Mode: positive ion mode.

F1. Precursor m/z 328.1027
166.0499 100 C8H8NO3+
150.0549 32 C8H8NO2+
180.0656 24 C9H10NO3+
131.0491 23 C9H7O+
148.0393 16 C8H6NO2+
152.0704 14 C8H10NO2+
208.0604 13 C10H10NO4+
107.0493 13 C7H7O+
85.0280 12 C4H5O2+
97.0283 11 C5H5O2+
232.0616 9
204.0666 9
162.0549 8 C9H8NO2+
178.0499 6 C9H8NO3+
61.0284 6 C2H5O2+
69.0333 6 C4H5O+
174.0551 5 C10H8NO2+
124.0760 5 C7H10NO+
Interpretation: C14H18NO8+; most likely C14H17NO8 as [M+H]+. No structure assigned. (p = 0.93). Eluted at 77 s.
Chance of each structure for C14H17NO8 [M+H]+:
  O=C1C(C2OC(CO)C(O)C(O)C2O)Oc2ccccc2N1O: 0.22
  COc1ccc(N2C(=O)OC3C(O)C(O)C(CO)OC32)c(O)c1: 0.10
  O=C1Oc2ccccc2NC1OC1OC(CO)C(O)C(O)C1O: 0.03
  other: 0.65

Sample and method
Organism or sample type: Piper
MS platform: Orbitrap ID-X
Preparation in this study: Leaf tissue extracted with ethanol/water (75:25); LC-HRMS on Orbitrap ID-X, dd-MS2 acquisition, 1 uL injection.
Material: leaf
Method: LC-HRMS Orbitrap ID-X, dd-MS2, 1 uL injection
Extract: ethanol/water 75:25
Title: Piper Plants LC-HRMS Screening
Keywords: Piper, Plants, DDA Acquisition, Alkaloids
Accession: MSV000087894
